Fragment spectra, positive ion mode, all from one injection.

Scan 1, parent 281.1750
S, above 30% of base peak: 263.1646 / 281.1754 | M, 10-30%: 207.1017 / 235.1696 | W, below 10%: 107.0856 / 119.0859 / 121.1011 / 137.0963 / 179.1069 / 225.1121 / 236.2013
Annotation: Ion C16H25O4+, likely [M+H]+ of C16H24O4; structure open. Observed at 9.5 min.
Fragment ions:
  207.1017 = C12H15O3+ loss of C4H10O
  235.1696 = C15H23O2+ loss of CH2O2
  263.1646 = C16H23O3+ loss of H2O
  281.1754 = C16H25O4+ precursor

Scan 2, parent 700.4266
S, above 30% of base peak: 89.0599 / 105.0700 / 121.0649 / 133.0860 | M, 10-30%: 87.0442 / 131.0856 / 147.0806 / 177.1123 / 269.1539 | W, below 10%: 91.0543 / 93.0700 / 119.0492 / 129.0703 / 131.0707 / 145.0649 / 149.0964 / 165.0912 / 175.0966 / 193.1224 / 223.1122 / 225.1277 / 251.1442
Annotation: Ion C36H62NO12+, likely [M+NH4]+ of C36H58O12; structure open. Observed at 10.0 min.
Fragment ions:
  87.0442 = C4H7O2+
  89.0599 = C4H9O2+
  91.0543 = C7H7+
  105.0700 = C8H9+
  119.0492 = C8H7O+
  121.0649 = C8H9O+
  131.0707 = C6H11O3+
  131.0856 = C10H11+
  133.0860 = C6H13O3+
  147.0806 = C10H11O+
  149.0964 = C10H13O+
  165.0912 = C10H13O2+
  177.1123 = C8H17O4+
  223.1122 = C16H15O+
  225.1277 = C16H17O+
  251.1442 = C18H19O+
  269.1539 = C18H21O2+

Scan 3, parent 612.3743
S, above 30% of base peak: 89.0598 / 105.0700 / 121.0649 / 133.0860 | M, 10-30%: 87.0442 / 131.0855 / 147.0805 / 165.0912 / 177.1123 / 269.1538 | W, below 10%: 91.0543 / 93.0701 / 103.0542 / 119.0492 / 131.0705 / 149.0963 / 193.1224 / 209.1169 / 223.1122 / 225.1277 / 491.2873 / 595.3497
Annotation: Ion C32H54NO10+, likely [M+NH4]+ of C32H50O10; structure open. Observed at 10.1 min.
Ranked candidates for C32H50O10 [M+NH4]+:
  CC(c1ccccc1)c1ccc(OCCOCCOCCOCCOCCOCCOCCOCCOCCO)cc1 (in silico), p=0.09
  OCCOCCOCCOCCOCCOCCOCCOCCOCCOc1ccccc1CCc1ccccc1 (in silico), p=0.03
  something else, p=0.88
Fragment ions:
  87.0442 = C4H7O2+
  89.0598 = C4H9O2+
  91.0543 = C7H7+
  93.0701 = C7H9+
  105.0700 = C8H9+
  119.0492 = C8H7O+
  121.0649 = C8H9O+
  131.0705 = C6H11O3+
  131.0855 = C10H11+
  133.0860 = C6H13O3+
  147.0805 = C10H11O+
  149.0963 = C10H13O+
  165.0912 = C10H13O2+
  177.1123 = C8H17O4+
  209.1169 = C12H17O3+
  223.1122 = C16H15O+
  225.1277 = C16H17O+
  269.1538 = C18H21O2+
  595.3497 = C32H51O10+ loss of NH3

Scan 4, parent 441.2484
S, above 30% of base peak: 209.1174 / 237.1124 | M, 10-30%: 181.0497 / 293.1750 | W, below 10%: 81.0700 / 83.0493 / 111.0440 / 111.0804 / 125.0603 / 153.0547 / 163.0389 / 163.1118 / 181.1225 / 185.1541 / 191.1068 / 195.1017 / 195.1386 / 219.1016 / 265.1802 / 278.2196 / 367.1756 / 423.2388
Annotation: Best ion formula, uncertain: C23H37O8+. Observed at 10.1 min.
Fragment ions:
  153.0547 = C8H9O3+
  181.0497 = C9H9O4+
  191.1068 = C12H15O2+
  209.1174 = C12H17O3+
  219.1016 = C13H15O3+
  237.1124 = C13H17O4+
  293.1750 = C17H25O4+ loss of C6H12O4
  367.1756 = C19H27O7+ loss of C4H10O
  423.2388 = C23H35O7+ loss of H2O

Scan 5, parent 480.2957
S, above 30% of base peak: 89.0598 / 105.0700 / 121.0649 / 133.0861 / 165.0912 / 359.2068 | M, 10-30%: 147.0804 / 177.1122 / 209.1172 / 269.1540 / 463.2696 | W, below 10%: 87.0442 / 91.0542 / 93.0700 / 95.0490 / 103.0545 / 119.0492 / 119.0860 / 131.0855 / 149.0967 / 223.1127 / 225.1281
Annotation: Ion formula C26H42NO7+; adduct and structure open. Observed at 10.1 min.
Fragment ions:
  87.0442 = C4H7O2+
  91.0542 = C7H7+
  93.0700 = C7H9+
  105.0700 = C8H9+
  119.0492 = C8H7O+
  121.0649 = C8H9O+
  131.0855 = C10H11+
  147.0804 = C10H11O+
  149.0967 = C10H13O+
  165.0912 = C10H13O2+
  209.1172 = C12H17O3+
  359.2068 = C18H31O7+ loss of C8H11N
  463.2696 = C26H39O7+ loss of NH3

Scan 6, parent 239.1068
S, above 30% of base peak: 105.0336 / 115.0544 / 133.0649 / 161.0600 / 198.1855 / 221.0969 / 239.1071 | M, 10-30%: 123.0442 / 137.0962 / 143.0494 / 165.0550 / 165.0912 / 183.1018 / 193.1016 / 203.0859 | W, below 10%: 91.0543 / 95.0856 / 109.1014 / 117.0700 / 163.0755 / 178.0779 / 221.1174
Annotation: Ion C16H15O2+, likely [M+H]+ of C16H14O2; structure open. Observed at 10.1 min.
Ranked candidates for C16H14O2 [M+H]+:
  1,2-Dibenzoylethane, O=C(CCC(=O)c1ccccc1)c1ccccc1, p=0.06
  Cicloprofen, CC(C(=O)O)c1ccc2c(c1)Cc1ccccc1-2, p=0.04
  something else, p=0.90
Fragment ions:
  91.0543 = C7H7+ loss of C9H8O2
  105.0336 = C7H5O+ loss of C9H10O
  115.0544 = C9H7+ loss of C7H8O2
  117.0700 = C9H9+ loss of C7H6O2
  123.0442 = C7H7O2+ loss of C9H8
  133.0649 = C9H9O+ loss of C7H6O
  143.0494 = C10H7O+ loss of C6H8O
  161.0600 = C10H9O2+ loss of C6H6
  163.0755 = C10H11O2+ loss of C6H4
  193.1016 = C15H13+ loss of CH2O2
  203.0859 = C16H11+ loss of 2 H2O
  221.0969 = C16H13O+ loss of H2O
  239.1071 = C16H15O2+ precursor

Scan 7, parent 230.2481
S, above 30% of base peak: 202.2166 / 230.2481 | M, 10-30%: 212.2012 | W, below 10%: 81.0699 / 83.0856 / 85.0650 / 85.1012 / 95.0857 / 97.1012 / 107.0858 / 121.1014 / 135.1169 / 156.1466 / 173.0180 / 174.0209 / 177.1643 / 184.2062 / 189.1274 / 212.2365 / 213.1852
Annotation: Ion C14H32NO+, likely [M+H]+ of C14H31NO; structure open. Observed at 10.2 min.
Fragment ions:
  85.1012 = C6H13+ loss of C8H19NO
  184.2062 = C12H26N+ loss of C2H6O
  202.2166 = C12H28NO+ loss of C2H4
  212.2365 = C14H30N+ loss of H2O
  230.2481 = C14H32NO+ precursor

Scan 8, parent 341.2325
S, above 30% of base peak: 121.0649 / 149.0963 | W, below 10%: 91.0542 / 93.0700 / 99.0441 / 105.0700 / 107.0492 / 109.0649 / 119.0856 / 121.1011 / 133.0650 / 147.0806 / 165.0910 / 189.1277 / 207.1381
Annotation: Best ion formula, uncertain: C19H33O5+. Observed at 10.2 min.
Fragment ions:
  109.0649 = C7H9O+
  121.0649 = C8H9O+
  147.0806 = C10H11O+ loss of C9H22O4
  149.0963 = C10H13O+ loss of C9H20O4
  207.1381 = C13H19O2+ loss of C6H14O3

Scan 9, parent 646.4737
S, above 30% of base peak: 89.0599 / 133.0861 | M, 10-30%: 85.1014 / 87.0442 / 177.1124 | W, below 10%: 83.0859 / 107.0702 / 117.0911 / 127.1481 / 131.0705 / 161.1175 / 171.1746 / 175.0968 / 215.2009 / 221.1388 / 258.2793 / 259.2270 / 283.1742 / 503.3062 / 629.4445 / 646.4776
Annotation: Level 3: related to the [M+NH4]+ ion of Polidocanol, CCCCCCCCCCCCOCCOCCOCCOCCOCCOCCOCCOCCOCCO, with +CH2O2 (+46.0055 Da). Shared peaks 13, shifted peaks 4. Formula C31H64O12, [M+NH4]+. The formula is firmer than the structure. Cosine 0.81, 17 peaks. Observed at 10.3 min.
Fragment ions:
  83.0859 = C6H11+
  85.1014 = C6H13+
  87.0442 = C4H7O2+
  89.0599 = C4H9O2+
  107.0702 = C4H11O3+
  117.0911 = C6H13O2+
  127.1481 = C9H19+
  131.0705 = C6H11O3+
  133.0861 = C6H13O3+
  161.1175 = C8H17O3+
  175.0968 = C8H15O4+
  177.1124 = C8H17O4+
  215.2009 = C13H27O2+
  221.1388 = C10H21O5+
  259.2270 = C15H31O3+
  646.4776 = C31H68NO12+ precursor

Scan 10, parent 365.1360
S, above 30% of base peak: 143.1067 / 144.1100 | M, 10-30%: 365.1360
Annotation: Ion formula C20H22NaO5+; adduct and structure open. Class: Benzene and substituted derivatives. Another ion of the same compound would help confirm this. Observed at 10.8 min.
Fragment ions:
  143.1067 = C8H15O2+
  365.1360 = C20H22NaO5+ precursor

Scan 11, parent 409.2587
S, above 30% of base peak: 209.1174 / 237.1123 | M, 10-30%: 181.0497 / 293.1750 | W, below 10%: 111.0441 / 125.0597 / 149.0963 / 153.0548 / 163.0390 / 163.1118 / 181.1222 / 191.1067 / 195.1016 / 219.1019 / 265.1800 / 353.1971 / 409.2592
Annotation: Ion C23H37O6+, likely [M+H]+ of C23H36O6; structure open. Observed at 10.9 min.
Fragment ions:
  153.0548 = C8H9O3+
  181.0497 = C9H9O4+
  191.1067 = C12H15O2+
  209.1174 = C12H17O3+
  219.1019 = C13H15O3+ loss of C10H22O3
  237.1123 = C13H17O4+ loss of C10H20O2
  293.1750 = C17H25O4+ loss of C6H12O2
  409.2592 = C23H37O6+ precursor

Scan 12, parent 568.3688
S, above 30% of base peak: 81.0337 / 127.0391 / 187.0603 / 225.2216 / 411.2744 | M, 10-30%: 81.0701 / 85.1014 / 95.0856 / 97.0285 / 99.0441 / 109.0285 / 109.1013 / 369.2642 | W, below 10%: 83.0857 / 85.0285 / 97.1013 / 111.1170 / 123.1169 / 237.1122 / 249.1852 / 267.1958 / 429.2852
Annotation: Ion C27H54NO11+, likely [M+NH4]+ of C27H50O11; structure open. Class: Saccharolipids. Observed at 10.9 min.
Fragment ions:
  81.0337 = C5H5O+
  81.0701 = C6H9+
  83.0857 = C6H11+
  85.0285 = C4H5O2+
  85.1014 = C6H13+
  95.0856 = C7H11+
  97.0285 = C5H5O2+
  97.1013 = C7H13+
  99.0441 = C5H7O2+
  109.0285 = C6H5O2+
  109.1013 = C8H13+
  111.1170 = C8H15+
  123.1169 = C9H15+
  127.0391 = C6H7O3+
  187.0603 = C8H11O5+
  225.2216 = C15H29O+
  237.1122 = C13H17O4+
  249.1852 = C16H25O2+
  267.1958 = C16H27O3+

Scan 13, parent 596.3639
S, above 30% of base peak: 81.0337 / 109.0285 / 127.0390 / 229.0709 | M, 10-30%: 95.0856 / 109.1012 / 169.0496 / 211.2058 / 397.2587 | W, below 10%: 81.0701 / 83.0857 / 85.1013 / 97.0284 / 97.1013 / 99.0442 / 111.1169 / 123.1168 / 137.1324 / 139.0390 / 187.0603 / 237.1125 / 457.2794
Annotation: Ion C28H54NO12+, likely [M+NH4]+ of C28H50O12; structure open. Class: Saccharolipids. Observed at 10.9 min.
Ranked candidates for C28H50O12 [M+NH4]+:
  Ustilipid F3, CCCCCCCCCCCCCC(=O)OC1C(OC(C)=O)C(CO)OC(OCC(O)C(O)CO)C1OC(C)=O, p=0.07
  CCCCCCCCCCCCCC(=O)OC1C(O)C(COC(C)=O)OC(OCC(O)C(O)CO)C1OC(C)=O (in silico), p=0.03
  something else, p=0.90
Fragment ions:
  81.0337 = C5H5O+
  81.0701 = C6H9+
  85.1013 = C6H13+
  95.0856 = C7H11+
  97.0284 = C5H5O2+
  97.1013 = C7H13+
  99.0442 = C5H7O2+
  109.0285 = C6H5O2+
  109.1012 = C8H13+
  111.1169 = C8H15+
  123.1168 = C9H15+
  127.0390 = C6H7O3+
  139.0390 = C7H7O3+
  169.0496 = C8H9O4+
  211.2058 = C14H27O+
  229.0709 = C10H13O6+
  237.1125 = C13H17O4+

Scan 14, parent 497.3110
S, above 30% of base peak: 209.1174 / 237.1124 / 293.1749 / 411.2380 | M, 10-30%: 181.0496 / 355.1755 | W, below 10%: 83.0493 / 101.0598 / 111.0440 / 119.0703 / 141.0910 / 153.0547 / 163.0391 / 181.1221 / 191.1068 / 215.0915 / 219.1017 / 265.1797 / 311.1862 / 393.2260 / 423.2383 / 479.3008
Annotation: Ion formula C27H45O8+; adduct and structure open. Observed at 11.0 min.
Fragment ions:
  83.0493 = C5H7O+
  153.0547 = C8H9O3+
  181.0496 = C9H9O4+
  191.1068 = C12H15O2+
  209.1174 = C12H17O3+
  219.1017 = C13H15O3+
  237.1124 = C13H17O4+
  265.1797 = C16H25O3+
  293.1749 = C17H25O4+
  355.1755 = C18H27O7+ loss of C9H18O
  411.2380 = C22H35O7+ loss of C5H10O
  479.3008 = C27H43O7+ loss of H2O

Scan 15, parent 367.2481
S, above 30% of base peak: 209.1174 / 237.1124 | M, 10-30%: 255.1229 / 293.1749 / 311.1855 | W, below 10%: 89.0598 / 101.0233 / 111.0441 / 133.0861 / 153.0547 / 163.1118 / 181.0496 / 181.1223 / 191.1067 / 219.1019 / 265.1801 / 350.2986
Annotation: Best ion formula, uncertain: C21H35O5+. Observed at 11.1 min.
Fragment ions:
  153.0547 = C8H9O3+
  181.0496 = C9H9O4+ loss of C12H26O
  191.1067 = C12H15O2+ loss of C9H20O3
  209.1174 = C12H17O3+ loss of C9H18O2
  237.1124 = C13H17O4+ loss of C8H18O
  255.1229 = C13H19O5+ loss of C8H16
  293.1749 = C17H25O4+ loss of C4H10O
  311.1855 = C17H27O5+ loss of C4H8

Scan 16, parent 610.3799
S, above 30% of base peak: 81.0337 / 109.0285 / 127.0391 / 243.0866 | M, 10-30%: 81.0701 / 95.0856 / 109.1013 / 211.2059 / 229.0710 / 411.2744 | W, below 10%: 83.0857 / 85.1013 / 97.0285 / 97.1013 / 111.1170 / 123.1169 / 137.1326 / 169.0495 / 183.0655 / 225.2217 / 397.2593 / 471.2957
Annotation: Ion C29H56NO12+, likely [M+NH4]+ of C29H52O12; structure open. Class: Saccharolipids. Observed at 11.1 min.
Fragment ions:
  81.0337 = C5H5O+
  81.0701 = C6H9+
  83.0857 = C6H11+
  85.1013 = C6H13+
  95.0856 = C7H11+
  97.0285 = C5H5O2+
  97.1013 = C7H13+
  109.0285 = C6H5O2+
  109.1013 = C8H13+
  111.1170 = C8H15+
  123.1169 = C9H15+
  127.0391 = C6H7O3+
  137.1326 = C10H17+
  169.0495 = C8H9O4+
  183.0655 = C9H11O4+
  211.2059 = C14H27O+
  225.2217 = C15H29O+
  229.0710 = C10H13O6+
  243.0866 = C11H15O6+

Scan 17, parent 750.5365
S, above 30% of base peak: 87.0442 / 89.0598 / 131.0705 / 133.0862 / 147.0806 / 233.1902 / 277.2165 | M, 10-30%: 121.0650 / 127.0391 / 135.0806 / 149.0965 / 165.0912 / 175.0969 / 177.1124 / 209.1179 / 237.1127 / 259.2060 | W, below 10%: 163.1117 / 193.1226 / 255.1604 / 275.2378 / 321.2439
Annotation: Ion C39H76NO12+, likely [M+NH4]+ of C39H72O12; structure open. Observed at 11.1 min.
Fragment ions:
  87.0442 = C4H7O2+
  89.0598 = C4H9O2+
  121.0650 = C8H9O+
  127.0391 = C6H7O3+
  131.0705 = C6H11O3+
  133.0862 = C6H13O3+
  135.0806 = C9H11O+
  147.0806 = C10H11O+
  149.0965 = C10H13O+
  163.1117 = C11H15O+
  165.0912 = C10H13O2+
  175.0969 = C8H15O4+
  177.1124 = C8H17O4+
  193.1226 = C12H17O2+
  209.1179 = C12H17O3+
  233.1902 = C16H25O+
  237.1127 = C13H17O4+
  259.2060 = C18H27O+
  275.2378 = C19H31O+
  277.2165 = C18H29O2+

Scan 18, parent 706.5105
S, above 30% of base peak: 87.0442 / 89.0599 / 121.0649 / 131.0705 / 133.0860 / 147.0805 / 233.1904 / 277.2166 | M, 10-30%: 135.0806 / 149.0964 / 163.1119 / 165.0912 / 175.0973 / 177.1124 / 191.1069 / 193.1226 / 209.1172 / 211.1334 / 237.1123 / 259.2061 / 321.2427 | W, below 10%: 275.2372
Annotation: Ion C37H72NO11+, likely [M+NH4]+ of C37H68O11; structure open. Observed at 11.1 min.
Fragment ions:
  87.0442 = C4H7O2+
  121.0649 = C8H9O+
  131.0705 = C6H11O3+
  135.0806 = C9H11O+
  147.0805 = C10H11O+
  149.0964 = C10H13O+
  163.1119 = C11H15O+
  165.0912 = C10H13O2+
  175.0973 = C8H15O4+
  191.1069 = C12H15O2+
  193.1226 = C12H17O2+
  209.1172 = C12H17O3+
  211.1334 = C12H19O3+
  233.1904 = C16H25O+
  237.1123 = C13H17O4+
  259.2061 = C18H27O+
  275.2372 = C19H31O+
  277.2166 = C18H29O2+
  321.2427 = C20H33O3+

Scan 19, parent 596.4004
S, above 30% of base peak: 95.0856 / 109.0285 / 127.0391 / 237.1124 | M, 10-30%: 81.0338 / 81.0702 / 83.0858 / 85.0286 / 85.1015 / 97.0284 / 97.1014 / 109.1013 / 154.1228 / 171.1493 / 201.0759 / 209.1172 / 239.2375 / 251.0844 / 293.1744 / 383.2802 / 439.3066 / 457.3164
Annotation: Ion formula C29H58NO11+; adduct and structure open. Class: Saccharolipids. Observed at 11.1 min.
Fragment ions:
  81.0338 = C5H5O+
  81.0702 = C6H9+
  83.0858 = C6H11+
  85.0286 = C4H5O2+
  85.1015 = C6H13+
  95.0856 = C7H11+
  97.0284 = C5H5O2+
  97.1014 = C7H13+
  109.0285 = C6H5O2+
  109.1013 = C8H13+
  127.0391 = C6H7O3+
  154.1228 = C9H16NO+
  201.0759 = C9H13O5+
  209.1172 = C12H17O3+
  237.1124 = C13H17O4+
  239.2375 = C16H31O+
  293.1744 = C17H25O4+

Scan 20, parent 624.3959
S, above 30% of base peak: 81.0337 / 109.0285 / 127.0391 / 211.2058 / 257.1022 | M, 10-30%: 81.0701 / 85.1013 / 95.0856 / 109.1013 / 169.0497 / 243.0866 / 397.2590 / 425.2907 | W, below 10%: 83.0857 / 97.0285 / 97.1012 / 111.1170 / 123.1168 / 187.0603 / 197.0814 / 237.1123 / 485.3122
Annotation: Ion C30H58NO12+, likely [M+NH4]+ of C30H54O12; structure open. Class: Saccharolipids. Observed at 11.1 min.
Fragment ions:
  81.0337 = C5H5O+
  81.0701 = C6H9+
  83.0857 = C6H11+
  85.1013 = C6H13+
  95.0856 = C7H11+
  97.0285 = C5H5O2+
  97.1012 = C7H13+
  109.0285 = C6H5O2+
  109.1013 = C8H13+
  111.1170 = C8H15+
  123.1168 = C9H15+
  127.0391 = C6H7O3+
  169.0497 = C8H9O4+
  187.0603 = C8H11O5+
  197.0814 = C10H13O4+
  211.2058 = C14H27O+
  237.1123 = C13H17O4+
  243.0866 = C11H15O6+
  257.1022 = C12H17O6+

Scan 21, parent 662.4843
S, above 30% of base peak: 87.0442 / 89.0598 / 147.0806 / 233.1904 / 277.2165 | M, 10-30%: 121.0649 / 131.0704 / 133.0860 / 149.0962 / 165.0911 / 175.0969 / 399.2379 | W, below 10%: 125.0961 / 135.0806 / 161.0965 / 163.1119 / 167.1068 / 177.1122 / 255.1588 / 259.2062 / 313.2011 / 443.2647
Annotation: Ion C35H68NO10+, likely [M+NH4]+ of C35H64O10; structure open. Observed at 11.2 min.
Fragment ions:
  87.0442 = C4H7O2+
  121.0649 = C8H9O+
  125.0961 = C8H13O+
  131.0704 = C6H11O3+
  135.0806 = C9H11O+
  147.0806 = C10H11O+
  149.0962 = C10H13O+
  161.0965 = C11H13O+
  163.1119 = C11H15O+
  165.0911 = C10H13O2+
  167.1068 = C10H15O2+
  175.0969 = C8H15O4+
  233.1904 = C16H25O+
  255.1588 = C14H23O4+
  259.2062 = C18H27O+
  277.2165 = C18H29O2+
  313.2011 = C17H29O5+

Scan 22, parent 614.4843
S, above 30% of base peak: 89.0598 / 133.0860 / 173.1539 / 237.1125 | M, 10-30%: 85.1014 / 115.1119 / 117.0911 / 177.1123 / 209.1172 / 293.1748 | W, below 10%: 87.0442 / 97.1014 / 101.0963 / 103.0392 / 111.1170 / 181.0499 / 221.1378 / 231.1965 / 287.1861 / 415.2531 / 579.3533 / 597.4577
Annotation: Ion C31H68NO10+, likely [M+NH4]+ of C31H64O10; structure open. Class: Organooxygen compounds. Observed at 11.2 min.
Ranked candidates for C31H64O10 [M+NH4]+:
  CCCCCCCCCCCCCOCCOCCOCCOCCOCCOCCOCCOCCOCCO, p=0.43
  CC(C)CCCCCCCCCCOCCOCCOCCOCCOCCOCCOCCOCCOCCO, p=0.05
  something else, p=0.52
Fragment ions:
  85.1014 = C6H13+
  87.0442 = C4H7O2+
  89.0598 = C4H9O2+
  97.1014 = C7H13+
  101.0963 = C6H13O+
  103.0392 = C4H7O3+
  111.1170 = C8H15+
  115.1119 = C7H15O+
  117.0911 = C6H13O2+
  133.0860 = C6H13O3+
  173.1539 = C10H21O2+
  177.1123 = C8H17O4+
  181.0499 = C9H9O4+
  209.1172 = C12H17O3+
  221.1378 = C10H21O5+
  231.1965 = C13H27O3+
  237.1125 = C13H17O4+
  287.1861 = C15H27O5+
  293.1748 = C17H25O4+
  415.2531 = C18H39O10+ loss of C13H29N
  597.4577 = C31H65O10+ loss of NH3

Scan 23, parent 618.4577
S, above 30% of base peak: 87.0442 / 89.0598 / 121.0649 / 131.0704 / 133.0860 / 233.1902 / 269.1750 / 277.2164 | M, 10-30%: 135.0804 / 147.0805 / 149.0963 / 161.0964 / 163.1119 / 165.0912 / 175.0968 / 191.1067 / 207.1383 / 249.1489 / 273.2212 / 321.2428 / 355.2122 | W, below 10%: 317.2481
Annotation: Ion C33H64NO9+, likely [M+NH4]+ of C33H60O9; structure open. Observed at 11.2 min.
Fragment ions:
  87.0442 = C4H7O2+
  121.0649 = C8H9O+
  131.0704 = C6H11O3+
  135.0804 = C9H11O+
  147.0805 = C10H11O+
  149.0963 = C10H13O+
  161.0964 = C11H13O+
  163.1119 = C11H15O+
  165.0912 = C10H13O2+
  175.0968 = C8H15O4+
  191.1067 = C12H15O2+
  207.1383 = C13H19O2+
  233.1902 = C16H25O+
  249.1489 = C15H21O3+
  269.1750 = C15H25O4+
  273.2212 = C19H29O+
  277.2164 = C18H29O2+
  317.2481 = C21H33O2+
  321.2428 = C20H33O3+

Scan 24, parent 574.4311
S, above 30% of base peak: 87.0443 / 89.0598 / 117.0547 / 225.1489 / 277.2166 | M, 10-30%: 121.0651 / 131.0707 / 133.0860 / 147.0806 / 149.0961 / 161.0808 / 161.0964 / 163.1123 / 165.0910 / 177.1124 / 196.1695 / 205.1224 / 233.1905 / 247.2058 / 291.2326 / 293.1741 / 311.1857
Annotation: Ion C31H60NO8+, likely [M+NH4]+ of C31H56O8; structure open. Observed at 11.2 min.
Fragment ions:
  87.0443 = C4H7O2+
  117.0547 = C5H9O3+
  121.0651 = C8H9O+
  131.0707 = C6H11O3+
  147.0806 = C10H11O+
  149.0961 = C10H13O+
  161.0808 = C7H13O4+
  161.0964 = C11H13O+
  163.1123 = C11H15O+
  165.0910 = C10H13O2+
  196.1695 = C12H22NO+
  205.1224 = C13H17O2+
  225.1489 = C13H21O3+
  233.1905 = C16H25O+
  247.2058 = C17H27O+
  277.2166 = C18H29O2+
  291.2326 = C19H31O2+
  293.1741 = C17H25O4+
  311.1857 = C17H27O5+

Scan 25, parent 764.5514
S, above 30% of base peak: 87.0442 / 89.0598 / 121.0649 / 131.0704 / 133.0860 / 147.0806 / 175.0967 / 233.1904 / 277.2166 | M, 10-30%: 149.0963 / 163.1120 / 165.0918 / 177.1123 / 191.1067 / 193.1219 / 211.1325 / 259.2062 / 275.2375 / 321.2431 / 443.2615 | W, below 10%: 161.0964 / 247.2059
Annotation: Ion C40H78NO12+, likely [M+NH4]+ of C40H74O12; structure open. Observed at 11.2 min.
Fragment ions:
  87.0442 = C4H7O2+
  89.0598 = C4H9O2+
  121.0649 = C8H9O+
  131.0704 = C6H11O3+
  133.0860 = C6H13O3+
  147.0806 = C10H11O+
  149.0963 = C10H13O+
  161.0964 = C11H13O+
  163.1120 = C11H15O+
  165.0918 = C10H13O2+
  175.0967 = C8H15O4+
  177.1123 = C8H17O4+
  191.1067 = C12H15O2+
  193.1219 = C12H17O2+
  211.1325 = C12H19O3+
  233.1904 = C16H25O+
  247.2059 = C17H27O+
  259.2062 = C18H27O+
  275.2375 = C19H31O+
  277.2166 = C18H29O2+
  321.2431 = C20H33O3+

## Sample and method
Source given for the study: environmental samples
Acquired on: Q Exactive
Method: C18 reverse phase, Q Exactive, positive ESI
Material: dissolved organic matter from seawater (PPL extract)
Extract: solid phase extraction (PPL), methanol
Data set: Lab ETNP 2017 and 2018
